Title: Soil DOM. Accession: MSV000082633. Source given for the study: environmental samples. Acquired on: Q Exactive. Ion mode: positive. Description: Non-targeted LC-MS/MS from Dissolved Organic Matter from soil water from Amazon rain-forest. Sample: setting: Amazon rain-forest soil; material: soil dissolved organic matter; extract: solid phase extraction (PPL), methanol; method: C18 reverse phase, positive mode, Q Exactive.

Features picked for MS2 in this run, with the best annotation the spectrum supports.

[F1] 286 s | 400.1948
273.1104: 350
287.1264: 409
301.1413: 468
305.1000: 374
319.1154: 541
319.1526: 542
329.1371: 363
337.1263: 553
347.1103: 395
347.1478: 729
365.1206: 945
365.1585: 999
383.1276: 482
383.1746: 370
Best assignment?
Ion C19H30NO8+, likely [M+NH4]+ of C19H26O8; structure open.
Peak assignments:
- 273.1104 = C16H17O4+
- 287.1264 = C17H19O4+
- 301.1413 = C18H21O4+
- 305.1000 = C16H17O6+
- 319.1154 = C17H19O6+
- 319.1526 = C18H23O5+
- 329.1371 = C19H21O5+
- 337.1263 = C17H21O7+
- 347.1478 = C19H23O6+
- 365.1585 = C19H25O7+

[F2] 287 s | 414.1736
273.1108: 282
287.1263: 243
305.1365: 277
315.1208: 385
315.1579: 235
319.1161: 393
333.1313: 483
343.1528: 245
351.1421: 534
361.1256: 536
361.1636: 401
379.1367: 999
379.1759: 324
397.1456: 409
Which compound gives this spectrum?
Ion C19H28NO9+, likely [M+NH4]+ of C19H24O9; structure open.
Peak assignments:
- 273.1108 = C16H17O4+
- 287.1263 = C17H19O4+
- 305.1365 = C17H21O5+
- 315.1208 = C18H19O5+
- 319.1161 = C17H19O6+
- 333.1313 = C18H21O6+
- 351.1421 = C18H23O7+
- 361.1256 = C19H21O7+
- 379.1367 = C19H23O8+

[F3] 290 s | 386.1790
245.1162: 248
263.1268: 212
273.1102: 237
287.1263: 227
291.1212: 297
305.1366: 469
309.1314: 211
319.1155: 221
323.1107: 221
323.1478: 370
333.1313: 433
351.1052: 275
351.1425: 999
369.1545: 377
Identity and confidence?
Ion C18H28NO8+, likely [M+NH4]+ of C18H24O8; structure open.
Peak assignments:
- 245.1162 = C15H17O3+
- 263.1268 = C15H19O4+
- 273.1102 = C16H17O4+
- 287.1263 = C17H19O4+
- 291.1212 = C16H19O5+
- 305.1366 = C17H21O5+
- 309.1314 = C16H21O6+
- 319.1155 = C17H19O6+
- 323.1107 = C16H19O7+
- 323.1478 = C17H23O6+
- 333.1313 = C18H21O6+
- 351.1425 = C18H23O7+

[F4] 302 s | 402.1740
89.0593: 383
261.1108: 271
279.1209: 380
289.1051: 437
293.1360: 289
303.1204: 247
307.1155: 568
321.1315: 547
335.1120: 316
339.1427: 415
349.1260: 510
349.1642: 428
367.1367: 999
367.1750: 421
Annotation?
Ion C18H28NO9+, likely [M+NH4]+ of C18H24O9; structure open.
Peak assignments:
- 89.0593 = C4H9O2+
- 261.1108 = C15H17O4+
- 279.1209 = C15H19O5+
- 289.1051 = C16H17O5+
- 303.1204 = C17H19O5+
- 307.1155 = C16H19O6+
- 321.1315 = C17H21O6+
- 335.1120 = C17H19O7+
- 339.1427 = C17H23O7+
- 349.1260 = C18H21O7+
- 367.1367 = C18H23O8+

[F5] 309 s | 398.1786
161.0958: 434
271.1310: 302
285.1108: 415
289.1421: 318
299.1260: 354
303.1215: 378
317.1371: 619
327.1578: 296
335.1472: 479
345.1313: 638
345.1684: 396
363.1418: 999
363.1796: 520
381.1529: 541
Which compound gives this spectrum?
Ion C19H28NO8+, likely [M+NH4]+ of C19H24O8; structure open.
Peak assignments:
- 161.0958 = C11H13O+
- 271.1310 = C17H19O3+
- 285.1108 = C17H17O4+
- 289.1421 = C17H21O4+
- 299.1260 = C18H19O4+
- 303.1215 = C17H19O5+
- 317.1371 = C18H21O5+
- 335.1472 = C18H23O6+
- 345.1313 = C19H21O6+
- 363.1418 = C19H23O7+
- 381.1529 = C19H25O8+

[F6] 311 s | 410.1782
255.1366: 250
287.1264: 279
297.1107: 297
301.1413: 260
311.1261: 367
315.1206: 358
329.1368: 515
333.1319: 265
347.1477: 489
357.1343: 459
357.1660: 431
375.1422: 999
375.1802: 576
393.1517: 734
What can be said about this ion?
Ion C20H28NO8+, likely [M+NH4]+ of C20H24O8; structure open.
Peak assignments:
- 255.1366 = C17H19O2+
- 287.1264 = C17H19O4+
- 297.1107 = C18H17O4+
- 301.1413 = C18H21O4+
- 311.1261 = C19H19O4+
- 315.1206 = C18H19O5+
- 329.1368 = C19H21O5+
- 333.1319 = C18H21O6+
- 347.1477 = C19H23O6+
- 375.1422 = C20H23O7+
- 393.1517 = C20H25O8+

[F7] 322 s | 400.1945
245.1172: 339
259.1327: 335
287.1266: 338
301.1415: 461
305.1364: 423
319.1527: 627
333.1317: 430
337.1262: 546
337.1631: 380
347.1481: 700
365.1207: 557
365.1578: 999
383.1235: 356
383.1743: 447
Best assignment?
Ion C19H30NO8+, likely [M+NH4]+ of C19H26O8; structure open.
Peak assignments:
- 259.1327 = C16H19O3+
- 287.1266 = C17H19O4+
- 301.1415 = C18H21O4+
- 305.1364 = C17H21O5+
- 319.1527 = C18H23O5+
- 333.1317 = C18H21O6+
- 337.1262 = C17H21O7+
- 337.1631 = C18H25O6+
- 347.1481 = C19H23O6+
- 365.1578 = C19H25O7+

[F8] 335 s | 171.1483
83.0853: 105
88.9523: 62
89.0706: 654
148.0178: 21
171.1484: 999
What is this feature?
Ion C9H19N2O+, likely [M+H]+ of C9H18N2O; structure open.
Peak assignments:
- 83.0853 = C6H11+
- 89.0706 = C3H9N2O+
- 171.1484 = precursor
Chance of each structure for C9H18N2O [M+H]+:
- 2-amino-N-cyclohexylpropanamide, CC(N)C(=O)NC1CCCCC1 8%
- 2-(methylamino)-N-(1-methylcyclopentyl)acetamide, CNCC(=O)NC1(C)CCCC1 4%
- 1-Cyclohexyl-3-ethylurea, CCNC(=O)NC1CCCCC1 4%
- other 84%

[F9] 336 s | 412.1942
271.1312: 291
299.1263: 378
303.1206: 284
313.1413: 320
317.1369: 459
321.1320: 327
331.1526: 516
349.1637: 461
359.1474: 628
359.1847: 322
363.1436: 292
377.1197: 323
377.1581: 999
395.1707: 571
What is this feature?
Ion C20H30NO8+, likely [M+NH4]+ of C20H26O8; structure open.
Peak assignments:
- 271.1312 = C17H19O3+
- 299.1263 = C18H19O4+
- 303.1206 = C17H19O5+
- 313.1413 = C19H21O4+
- 317.1369 = C18H21O5+
- 321.1320 = C17H21O6+
- 331.1526 = C19H23O5+
- 349.1637 = C19H25O6+
- 359.1474 = C20H23O6+
- 363.1436 = C19H23O7+
- 377.1581 = C20H25O7+

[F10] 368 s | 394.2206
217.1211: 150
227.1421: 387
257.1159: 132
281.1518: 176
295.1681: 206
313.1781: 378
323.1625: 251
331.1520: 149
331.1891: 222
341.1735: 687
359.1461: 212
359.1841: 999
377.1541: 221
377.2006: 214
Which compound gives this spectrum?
Ion C21H32NO6+, likely [M+NH4]+ of C21H28O6; structure open.
Peak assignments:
- 217.1211 = C14H17O2+
- 227.1421 = C16H19O+
- 281.1518 = C19H21O2+
- 295.1681 = C20H23O2+
- 313.1781 = C20H25O3+
- 323.1625 = C21H23O3+
- 331.1520 = C19H23O5+
- 331.1891 = C20H27O4+
- 341.1735 = C21H25O4+
- 359.1841 = C21H27O5+
Chance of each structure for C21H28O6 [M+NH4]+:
- CC1OC(=O)C2=C1C1CC3OC34C(O)C(C(C)C)C(O)C3OC34C1(C)CC2 7%
- CC1CC2=C(CC3C(C)(CCC4(O)C(C)(C)C5OC5C(=O)C34C)O2)C(=O)O1 3%
- other 90%

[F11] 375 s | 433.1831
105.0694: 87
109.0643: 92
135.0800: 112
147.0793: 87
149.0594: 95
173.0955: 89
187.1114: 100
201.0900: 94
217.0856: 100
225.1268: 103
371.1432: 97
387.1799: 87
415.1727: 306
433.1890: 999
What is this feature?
Unknown.

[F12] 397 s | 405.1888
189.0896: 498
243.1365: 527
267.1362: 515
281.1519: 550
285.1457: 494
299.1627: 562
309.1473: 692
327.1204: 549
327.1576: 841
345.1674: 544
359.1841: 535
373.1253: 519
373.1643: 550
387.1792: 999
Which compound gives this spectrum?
No annotation.
